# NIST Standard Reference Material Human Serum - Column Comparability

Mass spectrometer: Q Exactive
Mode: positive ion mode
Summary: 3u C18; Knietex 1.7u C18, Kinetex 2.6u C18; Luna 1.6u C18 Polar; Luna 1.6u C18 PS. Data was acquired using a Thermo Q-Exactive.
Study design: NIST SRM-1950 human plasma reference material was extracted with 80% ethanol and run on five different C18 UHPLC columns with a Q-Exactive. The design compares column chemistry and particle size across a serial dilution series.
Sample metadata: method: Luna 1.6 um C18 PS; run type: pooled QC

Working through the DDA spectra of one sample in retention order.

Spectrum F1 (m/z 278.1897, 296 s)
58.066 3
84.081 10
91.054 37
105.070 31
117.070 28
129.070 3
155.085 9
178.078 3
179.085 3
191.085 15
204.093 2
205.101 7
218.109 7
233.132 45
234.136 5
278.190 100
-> C20H23N, seen as [M+H]+. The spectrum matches Amitriptyline, N(C)(C)CCC=C1c2ccccc2CCc2ccccc21 (MSI level 2).
Assigned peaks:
  278.190 C20H24N+ (precursor)
  233.132 C18H17+ (loss of C2H7N)
  218.109 C17H14+•
  205.101 C16H13+ (loss of C4H11N)
  191.085 C15H11+ (loss of C5H13N)
  179.085 C14H11+ (loss of C6H13N)
  155.085 C12H11+
  129.070 C10H9+
  117.070 C9H9+
  105.070 C8H9+
  91.054 C7H7+ benzyl/tropylium
  84.081 C5H10N+
  58.066 C3H8N+ dimethyliminium

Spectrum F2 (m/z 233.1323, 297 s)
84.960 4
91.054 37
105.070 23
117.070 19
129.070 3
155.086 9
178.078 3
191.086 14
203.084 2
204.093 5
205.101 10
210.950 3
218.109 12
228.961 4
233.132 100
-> Ion formula C18H17+; adduct and structure open. Confidence 1.00. Possibly an in-source product of F1.
Assigned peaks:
  233.132 C18H17+ (precursor)
  218.109 C17H14+•
  205.101 C16H13+ (loss of C2H4)
  204.093 C16H12+•
  203.084 C16H11+ (loss of C2H6)
  191.086 C15H11+ (loss of C3H6)
  155.086 C12H11+ (loss of C6H6)
  129.070 C10H9+
  117.070 C9H9+
  105.070 C8H9+
  91.054 C7H7+

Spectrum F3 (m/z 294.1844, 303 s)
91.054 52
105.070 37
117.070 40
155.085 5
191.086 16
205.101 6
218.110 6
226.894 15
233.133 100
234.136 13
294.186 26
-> Ion formula C20H24NO+; adduct and structure open. Confidence 1.00.
Assigned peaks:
  294.186 C20H24NO+ (precursor)
  233.133 C18H17+ (loss of C2H7NO)
  205.101 C16H13+ (loss of C4H11NO)
  191.086 C15H11+
  155.085 C12H11+
  117.070 C9H9+
  105.070 C8H9+
  91.054 C7H7+

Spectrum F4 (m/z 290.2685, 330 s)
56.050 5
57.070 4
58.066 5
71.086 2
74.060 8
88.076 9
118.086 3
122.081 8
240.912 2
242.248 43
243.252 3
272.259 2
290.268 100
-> C16H36NO3+; most likely C16H35NO3 as [M+H]+. No structure assigned. Likely class: Organonitrogen compounds. Confidence 0.90.
Ranked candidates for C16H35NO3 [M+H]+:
  N,N-bis(2-hydroxyethyl)dodecan-1-amine oxide, CCCCCCCCCCCC[N+]([O-])(CCO)CCO (0.49)
  something else (0.51)
Assigned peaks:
  290.268 C16H36NO3+ (precursor)
  272.259 C16H34NO2+ (loss of H2O)
  242.248 C15H32NO+ (loss of CH4O2)
  122.081 C4H12NO3+
  118.086 C5H12NO2+
  88.076 C4H10NO+
  74.060 C3H8NO+
  71.086 C5H11+
  58.066 C3H8N+
  57.070 C4H9+
  56.050 C3H6N+

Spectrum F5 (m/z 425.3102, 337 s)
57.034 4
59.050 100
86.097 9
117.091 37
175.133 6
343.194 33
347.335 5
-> [M+H]+ of C21H44O8: PPG (7), CC(O)COC(C)COC(C)COC(C)COC(C)COC(C)COC(C)CO. Confidence 0.94.
Ranked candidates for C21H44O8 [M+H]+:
  PPG (7), CC(O)COC(C)COC(C)COC(C)COC(C)COC(C)COC(C)CO (0.94)
  something else (0.06)
Assigned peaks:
  175.133 C9H19O3+
  117.091 C6H13O2+
  59.050 C3H7O+
  57.034 C3H5O+

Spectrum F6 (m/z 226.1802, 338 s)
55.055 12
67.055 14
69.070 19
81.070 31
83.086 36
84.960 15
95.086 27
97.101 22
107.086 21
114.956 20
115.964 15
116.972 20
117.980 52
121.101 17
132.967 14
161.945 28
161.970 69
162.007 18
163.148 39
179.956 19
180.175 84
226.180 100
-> Ion formula C13H24NO2+; adduct and structure open. Confidence 1.00.
Ranked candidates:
  13-amino-13-oxotridecanoic acid, NC(=O)CCCCCCCCCCCC(=O)O as [M+H-H2O]+ (in silico) (0.09)
  azacyclotetradecane-2,14-dione, O=C1CCCCCCCCCCCC(=O)N1 as [M+H]+ (0.05)
  something else (0.86)
Assigned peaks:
  226.180 C13H24NO2+ (precursor)
  180.175 C12H22N+ (loss of CH2O2)
  163.148 C12H19+ (loss of CH5NO2)
  121.101 C9H13+
  107.086 C8H11+
  97.101 C7H13+
  95.086 C7H11+
  83.086 C6H11+
  81.070 C6H9+
  69.070 C5H9+
  67.055 C5H7+
  55.055 C4H7+

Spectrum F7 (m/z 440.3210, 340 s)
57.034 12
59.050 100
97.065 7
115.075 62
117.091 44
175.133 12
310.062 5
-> C21H46NO8+; most likely C21H42O8 as [M+NH4]+. No structure assigned. Likely class: Organooxygen compounds. Confidence 1.00.
Ranked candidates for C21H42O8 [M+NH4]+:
  CC(O)COC(C)COC(C)COC(C)COC(C)COC(C)COCC1CO1 (in silico) (0.10)
  CC(=O)COC(C)COC(C)COC(C)COC(C)COC(C)COC(C)CO (in silico) (0.03)
  something else (0.87)
Assigned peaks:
  175.133 C9H19O3+
  117.091 C6H13O2+
  115.075 C6H11O2+
  97.065 C6H9O+
  59.050 C3H7O+
  57.034 C3H5O+

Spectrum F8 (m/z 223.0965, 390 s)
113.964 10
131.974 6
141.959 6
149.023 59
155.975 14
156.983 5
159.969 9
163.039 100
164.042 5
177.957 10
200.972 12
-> C12H15O4+; most likely C12H14O4 as [M+H]+. No structure assigned. Likely class: Benzene and substituted derivatives. Confidence 1.00.
Ranked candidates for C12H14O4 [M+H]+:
  1-O-methyl 2-O-propyl benzene-1,2-dicarboxylate, CCCOC(=O)c1ccccc1C(=O)OC (0.21)
  1-O-methyl 2-O-propan-2-yl benzene-1,2-dicarboxylate, COC(=O)c1ccccc1C(=O)OC(C)C (0.10)
  something else (0.69)
Assigned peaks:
  163.039 C9H7O3+ (loss of C3H8O)
  149.023 C8H5O3+ (loss of C4H10O)

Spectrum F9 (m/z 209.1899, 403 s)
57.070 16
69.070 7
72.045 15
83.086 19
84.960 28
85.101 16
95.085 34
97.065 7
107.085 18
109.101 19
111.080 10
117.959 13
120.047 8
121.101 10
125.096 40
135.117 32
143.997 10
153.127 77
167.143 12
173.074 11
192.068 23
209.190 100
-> Ion formula C14H25O+; adduct and structure open. Confidence 1.00.
Assigned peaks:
  209.190 C14H25O+ (precursor)
  167.143 C11H19O+ (loss of C3H6)
  153.127 C10H17O+ (loss of C4H8)
  135.117 C10H15+ (loss of C4H10O)
  125.096 C8H13O+ (loss of C6H12)
  121.101 C9H13+ (loss of C5H12O)
  111.080 C7H11O+ (loss of C7H14)
  109.101 C8H13+
  107.085 C8H11+
  97.065 C6H9O+
  95.085 C7H11+
  85.101 C6H13+
  83.086 C6H11+
  69.070 C5H9+
  57.070 C4H9+

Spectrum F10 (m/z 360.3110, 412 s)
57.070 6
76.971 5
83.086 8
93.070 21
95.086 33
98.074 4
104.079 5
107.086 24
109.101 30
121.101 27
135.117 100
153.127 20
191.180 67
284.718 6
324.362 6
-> Tentative composition C20H42NO4+. Confidence 0.58.
Assigned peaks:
  191.180 C14H23+
  153.127 C10H17O+
  135.117 C10H15+
  121.101 C9H13+
  109.101 C8H13+
  107.086 C8H11+
  95.086 C7H11+
  93.070 C7H9+
  83.086 C6H11+
  57.070 C4H9+

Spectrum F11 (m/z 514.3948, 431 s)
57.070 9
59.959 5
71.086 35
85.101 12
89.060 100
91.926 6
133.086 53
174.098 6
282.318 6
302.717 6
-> C25H56NO9+; most likely C25H52O9 as [M+NH4]+. No structure assigned. Likely class: Organooxygen compounds. Confidence 0.94.
Ranked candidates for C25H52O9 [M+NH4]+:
  CCCCCCCCCOCCOCCOCCOCCOCCOCCOCCOCCO (0.46)
  CC(C)CCCCCCOCCOCCOCCOCCOCCOCCOCCOCCO (in silico) (0.03)
  something else (0.51)
Assigned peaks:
  133.086 C6H13O3+
  89.060 C4H9O2+
  85.101 C6H13+
  71.086 C5H11+
  57.070 C4H9+

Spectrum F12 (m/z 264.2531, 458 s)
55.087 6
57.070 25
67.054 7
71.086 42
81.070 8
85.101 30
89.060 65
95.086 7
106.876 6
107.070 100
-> C14H34NO3+; most likely C14H30O3 as [M+NH4]+. No structure assigned. Confidence 0.96.
Ranked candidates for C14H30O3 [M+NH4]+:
  2-(2-decoxyethoxy)ethanol, CCCCCCCCCCOCCOCCO (0.16)
  2-[2-(8-methylnonoxy)ethoxy]ethanol, CC(C)CCCCCCCOCCOCCO (0.08)
  2-[2-(7-methylnonoxy)ethoxy]ethanol, CCC(C)CCCCCCOCCOCCO (0.04)
  something else (0.72)
Assigned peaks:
  107.070 C4H11O3+
  95.086 C7H11+
  85.101 C6H13+
  81.070 C6H9+
  71.086 C5H11+
  67.054 C5H7+
  57.070 C4H9+
